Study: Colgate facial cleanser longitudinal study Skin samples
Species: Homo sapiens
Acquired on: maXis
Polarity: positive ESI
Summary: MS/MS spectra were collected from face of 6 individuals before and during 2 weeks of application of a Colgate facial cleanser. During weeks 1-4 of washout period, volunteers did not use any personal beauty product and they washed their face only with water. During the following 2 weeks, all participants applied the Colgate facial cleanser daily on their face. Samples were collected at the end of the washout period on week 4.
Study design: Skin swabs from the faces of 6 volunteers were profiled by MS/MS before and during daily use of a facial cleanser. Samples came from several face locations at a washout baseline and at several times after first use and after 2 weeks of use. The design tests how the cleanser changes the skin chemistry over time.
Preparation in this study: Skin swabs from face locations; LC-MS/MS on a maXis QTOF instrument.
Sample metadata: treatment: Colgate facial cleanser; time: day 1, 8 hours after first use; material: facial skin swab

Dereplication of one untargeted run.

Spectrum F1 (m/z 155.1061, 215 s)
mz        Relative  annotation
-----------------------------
83.084    4         C6H11+ (C3H4O2 lost)
85.057    5
95.086    61        C7H11+ (C2H4O2 lost)
109.100   25        C8H13+ (CH2O2 lost)
113.060   15        C6H9O2+ (C3H6 lost)
119.044   6
119.084   8         C9H11+ (2 H2O lost)
127.113   13
137.095   15        C9H13O+ (H2O lost)
155.107   100       precursor
Assignment: Composition C9H15O2+; not identified further.

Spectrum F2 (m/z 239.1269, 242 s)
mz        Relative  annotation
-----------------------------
105.032   28        C7H5O+
106.036   6
109.065   1
117.085   1
135.116   1
141.091   2
163.075   100       C10H11O2+ (C3H8O2 lost)
164.079   14
221.164   2
239.130   1
Assignment: C13H19O4+; most likely C13H18O4 as [M+H]+. No structure assigned.
Ranked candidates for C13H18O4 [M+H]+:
- 1-(2-hydroxypropoxy)propan-2-yl benzoate, CC(O)COCC(C)OC(=O)c1ccccc1 0.30
- 3-(3-hydroxypropoxy)propyl benzoate, O=C(OCCCOCCCO)c1ccccc1 0.12
- 2-(2-hydroxypropoxy)propyl benzoate, CC(O)COC(C)COC(=O)c1ccccc1 0.06
- 1-(1-hydroxypropan-2-yloxy)propan-2-yl benzoate, CC(CO)OCC(C)OC(=O)c1ccccc1 0.06
- 2-(1-hydroxypropan-2-yloxy)propyl benzoate, CC(CO)OC(C)COC(=O)c1ccccc1 0.03
- other 0.43

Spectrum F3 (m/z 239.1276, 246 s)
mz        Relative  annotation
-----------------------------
105.034   30        C7H5O+
117.091   15        C6H13O2+
118.093   3
123.079   4         C8H11O+
145.110   3
163.075   100       C10H11O2+ (C3H8O2 lost)
164.083   10
179.130   3
221.105   3
223.155   3
Assignment: C13H19O4+; most likely C13H18O4 as [M+H]+. No structure assigned.
Ranked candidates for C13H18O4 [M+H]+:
- 1-(2-hydroxypropoxy)propan-2-yl benzoate, CC(O)COCC(C)OC(=O)c1ccccc1 0.30
- 3-(3-hydroxypropoxy)propyl benzoate, O=C(OCCCOCCCO)c1ccccc1 0.12
- 2-(2-hydroxypropoxy)propyl benzoate, CC(O)COC(C)COC(=O)c1ccccc1 0.06
- 1-(1-hydroxypropan-2-yloxy)propan-2-yl benzoate, CC(CO)OCC(C)OC(=O)c1ccccc1 0.06
- 2-(1-hydroxypropan-2-yloxy)propyl benzoate, CC(CO)OC(C)COC(=O)c1ccccc1 0.03
- other 0.43

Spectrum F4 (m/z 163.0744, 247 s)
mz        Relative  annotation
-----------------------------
105.034   40        C7H5O+ (C3H6O lost)
106.035   2
107.036   4
117.056   3
131.052   7
163.075   100       precursor
Assignment: Composition C10H11O2+; not identified further. May be an in-source fragment.

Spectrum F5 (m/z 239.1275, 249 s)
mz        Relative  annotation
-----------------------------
94.071    1
100.046   1
105.032   12        C7H5O+
117.090   19        C6H13O2+
123.044   3
163.075   100       C10H11O2+ (C3H8O2 lost)
164.076   8
165.086   2
181.123   1
239.126   5         precursor
Assignment: C13H19O4+; most likely C13H18O4 as [M+H]+. No structure assigned. Class: Benzene and substituted derivatives.
Ranked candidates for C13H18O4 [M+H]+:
- 1-(2-hydroxypropoxy)propan-2-yl benzoate, CC(O)COCC(C)OC(=O)c1ccccc1 0.30
- 3-(3-hydroxypropoxy)propyl benzoate, O=C(OCCCOCCCO)c1ccccc1 0.12
- 2-(2-hydroxypropoxy)propyl benzoate, CC(O)COC(C)COC(=O)c1ccccc1 0.06
- 1-(1-hydroxypropan-2-yloxy)propan-2-yl benzoate, CC(CO)OCC(C)OC(=O)c1ccccc1 0.06
- 2-(1-hydroxypropan-2-yloxy)propyl benzoate, CC(CO)OC(C)COC(=O)c1ccccc1 0.03
- other 0.43

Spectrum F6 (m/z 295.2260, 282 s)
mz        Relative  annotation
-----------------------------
85.063    12
121.098   14
137.133   20        C10H17+
177.164   100       C13H21+
189.119   19
190.135   11
195.171   21
201.156   15
277.214   41        C18H29O2+ (H2O lost)
295.224   24        precursor
Assignment: Composition C18H31O3+; not identified further.

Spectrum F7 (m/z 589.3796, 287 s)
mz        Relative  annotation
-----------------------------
97.102    27        C7H13+
111.117   19        C8H15+
125.133   21        C9H17+
179.073   39        C7H15O3S+
193.089   42        C8H17O3S+
207.104   36        C9H19O3S+
221.120   51        C10H21O3S+
277.183   100       C14H29O3S+
278.190   15
295.197   31
Assignment: Composition C28H61O8S2+; not identified further.

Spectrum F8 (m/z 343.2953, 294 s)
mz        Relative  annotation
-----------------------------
163.077   16
164.077   9
191.138   6         C8H19N2O3+
234.158   7
240.231   100       C15H30NO+
241.238   24
251.188   7
305.110   7
325.239   7
343.295   31        precursor
Assignment: Composition C19H39N2O3+; not identified further. Class: Carboxylic acids and derivatives.

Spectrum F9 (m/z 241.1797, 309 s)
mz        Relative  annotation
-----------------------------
91.054    32        C7H7+
93.070    45        C7H9+
95.051    20
109.103   19
149.134   40
177.128   29        C12H17O+ (C2H8O2 lost)
195.137   100       C12H19O2+ (C2H6O lost)
213.145   27
223.170   46        C14H23O2+ (H2O lost)
241.181   45        precursor
Assignment: Composition C14H25O3+; not identified further.

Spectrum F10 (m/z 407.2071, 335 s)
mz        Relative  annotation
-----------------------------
327.249   100       C17H36NaO4+ (SO3 lost)
328.255   14
329.258   1
407.206   13        precursor
Assignment: C17H36NaO7S+; most likely C17H36O7S as [M+Na]+. No structure assigned. Class: Organic sulfuric acids and derivatives.
Ranked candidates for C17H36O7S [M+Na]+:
- 2-[2-(2-undecoxyethoxy)ethoxy]ethyl hydrogen sulfate, CCCCCCCCCCCOCCOCCOCCOS(=O)(=O)O 0.46
- other 0.54

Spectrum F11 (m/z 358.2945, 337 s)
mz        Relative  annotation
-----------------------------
86.059    3         C4H8NO+
104.069   40        C4H10NO2+
122.081   6         C4H12NO3+
130.051   8         C5H8NO3+
228.235   4
267.113   3
293.209   3
321.243   4
340.281   8         C20H38NO3+ (H2O lost)
358.296   100       precursor
Assignment: Composition C20H40NO4+; not identified further.

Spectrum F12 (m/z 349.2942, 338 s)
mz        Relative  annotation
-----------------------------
89.060    13
104.073   5
111.117   4         C8H15+
133.084   25
155.178   4         C11H23+
177.111   12
195.121   46        C8H19O5+
196.126   6
347.304   4
349.294   100       precursor
Assignment: C19H41O5+; most likely C19H40O5 as [M+H]+. No structure assigned. Class: Organooxygen compounds.
Ranked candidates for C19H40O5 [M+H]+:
- 2-[2-[2-(2-undecoxyethoxy)ethoxy]ethoxy]ethanol, CCCCCCCCCCCOCCOCCOCCOCCO 0.38
- 2-[2-[2-[2-(3-methyldecoxy)ethoxy]ethoxy]ethoxy]ethanol, CCCCCCCC(C)CCOCCOCCOCCOCCO 0.06
- 2-[2-[2-[2-(2-methyldecoxy)ethoxy]ethoxy]ethoxy]ethanol, CCCCCCCCC(C)COCCOCCOCCOCCO 0.06
- 2-[2-[2-[2-(7-methyldecoxy)ethoxy]ethoxy]ethoxy]ethanol, CCCC(C)CCCCCCOCCOCCOCCOCCO 0.03
- other 0.47

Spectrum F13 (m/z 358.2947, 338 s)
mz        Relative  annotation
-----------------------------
104.071   39        C4H10NO2+
105.075   6
122.079   8
125.098   4
163.074   4         C10H11O2+
338.243   5
339.259   4
340.285   7         C20H38NO3+ (H2O lost)
356.288   4
358.295   100
Assignment: Composition C20H40NO4+; not identified further.

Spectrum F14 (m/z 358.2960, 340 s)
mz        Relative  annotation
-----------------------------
95.084    1
104.070   37        C4H10NO2+
105.076   1
120.954   1
122.081   4         C4H12NO3+
249.146   1
339.252   2
340.283   5         C20H38NO3+ (H2O lost)
341.286   1
358.295   100       precursor
Assignment: Composition C20H40NO4+; not identified further.

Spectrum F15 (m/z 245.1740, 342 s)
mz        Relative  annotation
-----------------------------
97.101    10        C7H13+
107.085   3         C8H11+
125.095   16        C8H13O+
135.085   3
171.100   3         C9H15O3+ (C4H10O lost)
199.135   8
217.144   100       C11H21O4+ (C2H4 lost)
218.149   9
231.159   7
245.175   20        precursor
Assignment: Level 3: C13H24O4 | [M+H]+ | Diethyl azelate or isomer | CCOC(=O)CCCCCCCC(=O)OCC

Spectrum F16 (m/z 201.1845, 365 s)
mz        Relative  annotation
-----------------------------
95.085    34        C7H11+
97.072    7
101.060   22        C5H9O2+
109.102   11
115.072   8
123.116   5         C9H15+ (C3H10O2 lost)
125.096   7
145.125   6
149.131   6         C11H17+ (CH8O2 lost)
201.183   100       precursor
Assignment: Composition C12H25O2+; not identified further.

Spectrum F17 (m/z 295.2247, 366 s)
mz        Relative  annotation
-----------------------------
99.080    13        C6H11O+
135.119   13
179.143   53        C12H19O+
237.222   13        C16H29O+ (C2H2O2 lost)
241.195   12        C18H25+ (3 H2O lost)
255.231   14
277.217   100       C18H29O2+ (H2O lost)
278.215   14
293.209   19
295.223   49        precursor
Assignment: C18H31O3+; most likely C18H30O3 as [M+H]+. No structure assigned.

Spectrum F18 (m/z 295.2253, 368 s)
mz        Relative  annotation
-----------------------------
93.070    7         C7H9+
95.088    6
105.069   6         C8H9+
151.109   11
161.129   13
179.142   16        C12H19O+
277.216   100       C18H29O2+ (H2O lost)
278.216   13
293.204   11
295.229   34        precursor
Assignment: C18H31O3+; most likely C18H30O3 as [M+H]+. No structure assigned.

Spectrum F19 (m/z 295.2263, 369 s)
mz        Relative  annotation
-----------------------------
91.053    4
93.070    5         C7H9+
105.068   5
151.110   9
161.130   4
249.221   5         C17H29O+ (CH2O2 lost)
259.205   7         C18H27O+ (2 H2O lost)
277.216   100       C18H29O2+ (H2O lost)
278.217   25
295.225   18        precursor
Assignment: C18H31O3+; most likely C18H30O3 as [M+H]+. No structure assigned.

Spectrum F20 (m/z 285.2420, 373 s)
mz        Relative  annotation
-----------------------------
111.118   14
125.129   9
185.156   7
193.159   7
197.157   5
231.208   5         C17H27+ (3 H2O lost)
249.222   21        C17H29O+ (2 H2O lost)
267.231   100       C17H31O2+ (H2O lost)
268.231   9
285.243   25        precursor
Assignment: C17H33O3+; most likely C17H32O3 as [M+H]+. No structure assigned.

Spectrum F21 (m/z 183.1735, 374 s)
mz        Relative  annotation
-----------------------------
81.072    6
83.084    20        C6H11+
95.084    52        C7H11+ (C5H12O lost)
97.101    14        C7H13+ (C5H10O lost)
101.095   6         C6H13O+ (C6H10 lost)
109.101   100       C8H13+ (C4H10O lost)
110.103   9
165.091   7
179.016   8
183.173   30        precursor
Assignment: Composition C12H23O+; not identified further.

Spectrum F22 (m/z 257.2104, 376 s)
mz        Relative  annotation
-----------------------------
85.064    10        C5H9O+
95.086    11        C7H11+
109.101   12        C8H13+
193.160   10
197.190   35        C13H25O+ (C2H4O2 lost)
223.197   11
229.178   36        C13H25O3+ (C2H4 lost)
243.194   100       C14H27O3+ (CH2 lost)
244.203   10
257.212   23        precursor
Assignment: Composition C15H29O3+; not identified further.

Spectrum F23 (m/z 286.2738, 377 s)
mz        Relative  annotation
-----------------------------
76.075    13        C3H10NO+
95.086    3         C7H11+
109.101   2         C8H13+
185.150   2
249.221   3
267.232   3
268.264   19        C17H34NO+ (H2O lost)
269.245   3         C17H33O2+ (NH3 lost)
269.266   4
286.273   100       precursor
Assignment: C17H36NO2+; most likely C17H35NO2 as [M+H]+. No structure assigned.
Ranked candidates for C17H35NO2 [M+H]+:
- N-(2-hydroxypropyl)tetradecanamide, CCCCCCCCCCCCCC(=O)NCC(C)O 0.38
- other 0.62

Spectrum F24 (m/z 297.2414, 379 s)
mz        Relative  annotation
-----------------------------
99.081    11        C6H11O+
147.115   5
165.124   10
167.138   5
243.208   7         C18H27+ (3 H2O lost)
261.226   5
279.233   100       C18H31O2+ (H2O lost)
280.234   17
295.223   5
297.244   35        precursor
Assignment: C18H33O3+; most likely C18H32O3 as [M+H]+. No structure assigned.

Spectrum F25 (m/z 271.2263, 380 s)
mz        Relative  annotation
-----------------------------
97.064    19        C6H9O+
123.115   44        C9H15+
151.119   21
189.163   21        C14H21+ (C2H10O3 lost)
207.213   21
211.206   58        C14H27O+ (C2H4O2 lost)
235.205   100       C16H27O+ (2 H2O lost)
236.206   18
253.217   66        C16H29O2+ (H2O lost)
255.234   21
Assignment: Composition C16H31O3+; not identified further.

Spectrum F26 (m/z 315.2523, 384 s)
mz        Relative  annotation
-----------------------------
121.101   9         C9H13+
135.117   16        C10H15+
149.059   16
205.195   48        C15H25+
223.205   100       C15H27O+ (C3H8O3 lost)
224.208   10
241.216   26        C15H29O2+ (C3H6O2 lost)
297.243   47        C18H33O3+ (H2O lost)
298.246   9
315.252   32        precursor
Assignment: C18H35O4+; most likely C18H34O4 as [M+H]+. No structure assigned.

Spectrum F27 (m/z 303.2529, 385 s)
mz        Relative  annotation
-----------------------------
95.085    11        C7H11+
109.100   13        C8H13+
123.117   4         C9H15+
137.129   5
193.195   10        C14H25+
211.204   69        C14H27O+ (C3H8O3 lost)
212.209   8
229.222   11
285.242   100       C17H33O3+ (H2O lost)
286.242   18
Assignment: [M+H]+ of MG 14:0, C17H34O4; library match, given at the level the spectrum supports. The spectrum gives chain length, not branching or attachment site.

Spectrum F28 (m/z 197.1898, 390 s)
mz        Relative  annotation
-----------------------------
81.067    18
95.085    92        C7H11+
97.099    34
109.100   43        C8H13+ (C5H12O lost)
110.108   13
111.118   41
123.116   100       C9H15+ (C4H10O lost)
124.120   13
179.178   40        C13H23+ (H2O lost)
197.189   69        precursor
Assignment: Composition C13H25O+; not identified further.

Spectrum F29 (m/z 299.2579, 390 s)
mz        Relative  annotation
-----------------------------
95.087    20
97.101    23        C7H13+
109.100   25        C8H13+
111.116   30        C8H15+
121.102   33
245.226   76        C18H29+ (3 H2O lost)
263.236   69        C18H31O+ (2 H2O lost)
264.239   26
281.246   100       C18H33O2+ (H2O lost)
299.257   76        precursor
Assignment: Composition C18H35O3+; not identified further.
Ranked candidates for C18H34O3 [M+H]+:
- FA 18:1+1O, CCCCCCCCC1OC1CCCCCCCC(=O)O 0.09
- other 0.91

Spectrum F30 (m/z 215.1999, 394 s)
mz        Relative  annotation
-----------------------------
83.048    4         C5H7O+
101.059   15        C5H9O2+
109.101   6         C8H13+
111.116   3         C8H15+
117.092   3         C6H13O2+ (C7H14 lost)
125.100   2
145.118   3
177.165   4
179.175   2
215.201   100       precursor
Assignment: Composition C13H27O2+; not identified further.
Ranked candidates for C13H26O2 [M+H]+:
- Undecyl acetate, CCCCCCCCCCCOC(C)=O 0.24
- Methyl laurate, CCCCCCCCCCCC(=O)OC 0.04
- other 0.72

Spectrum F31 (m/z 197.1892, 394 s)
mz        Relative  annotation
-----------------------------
81.068    34
95.085    100       C7H11+
96.086    23
97.098    51
109.102   95        C8H13+ (C5H12O lost)
111.115   25
123.116   41        C9H15+ (C4H10O lost)
179.178   59        C13H23+ (H2O lost)
180.185   21
197.191   69        precursor
Assignment: Composition C13H25O+; not identified further.

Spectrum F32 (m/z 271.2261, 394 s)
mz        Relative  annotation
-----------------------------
191.181   22
203.180   16        C15H23+ (CH8O3 lost)
209.190   16        C14H25O+ (C2H6O2 lost)
211.203   48        C14H27O+ (C2H4O2 lost)
239.202   100       C15H27O2+ (CH4O lost)
243.195   80        C14H27O3+ (C2H4 lost)
244.195   24
255.231   27
257.208   42
271.225   73        precursor
Assignment: Composition C16H31O3+; not identified further.

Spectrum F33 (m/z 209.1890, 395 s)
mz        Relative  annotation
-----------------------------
95.086    8         C7H11+
109.102   3         C8H13+
111.078   4
121.101   7         C9H13+ (C5H12O lost)
123.116   4         C9H15+ (C5H10O lost)
135.117   3         C10H15+ (C4H10O lost)
149.128   4
191.180   28        C14H23+ (H2O lost)
192.186   4
209.190   100       precursor
Assignment: Composition C14H25O+; not identified further.

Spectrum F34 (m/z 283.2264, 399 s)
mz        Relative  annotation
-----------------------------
99.081    27        C6H11O+
135.115   18        C10H15+
217.194   10        C16H25+ (CH6O3 lost)
233.189   10        C16H25O+ (CH6O2 lost)
235.205   14        C16H27O+ (CH4O2 lost)
249.222   14
251.200   100       C16H27O2+ (CH4O lost)
252.203   15
267.233   12
283.226   68        precursor
Assignment: Composition C17H31O3+; not identified further.

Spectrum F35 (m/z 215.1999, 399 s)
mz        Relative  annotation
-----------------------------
89.060    9
97.066    2         C6H9O+
101.060   2         C5H9O2+
103.076   7         C5H11O2+
117.094   3
131.103   2
139.111   1
143.104   1
159.136   2         C9H19O2+ (C4H8 lost)
215.200   100       precursor
Assignment: C13H27O2+; most likely C13H26O2 as [M+H]+. No structure assigned.
Ranked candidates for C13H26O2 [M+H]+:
- Methyl laurate, CCCCCCCCCCCC(=O)OC 0.07
- other 0.93

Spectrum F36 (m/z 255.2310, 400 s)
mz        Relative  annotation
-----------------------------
95.085    6         C7H11+
97.102    6         C7H13+
191.180   5         C14H23+ (C2H8O2 lost)
197.190   63        C13H25O+ (C3H6O lost)
209.188   8         C14H25O+ (C2H6O lost)
215.200   100       C13H27O2+ (C3H4 lost)
216.203   7
233.212   16
237.224   7
255.230   17        precursor
Assignment: Composition C16H31O2+; not identified further.

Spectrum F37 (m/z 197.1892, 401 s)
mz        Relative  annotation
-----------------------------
85.101    18        C6H13+
95.085    100       C7H11+
97.101    35        C7H13+
109.100   24        C8H13+ (C5H12O lost)
111.115   10        C8H15+ (C5H10O lost)
123.115   8
127.146   8
137.126   8
141.124   8
197.190   73        precursor
Assignment: Composition C13H25O+; not identified further.

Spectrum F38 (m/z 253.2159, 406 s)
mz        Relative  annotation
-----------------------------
95.084    17        C7H11+
97.103    10
111.116   32        C8H15+
125.134   11
143.106   11        C8H15O2+
193.193   13        C14H25+ (C2H4O2 lost)
217.196   57        C16H25+ (2 H2O lost)
235.207   100       C16H27O+ (H2O lost)
236.210   23
253.216   52        precursor
Assignment: Composition C16H29O2+; not identified further.
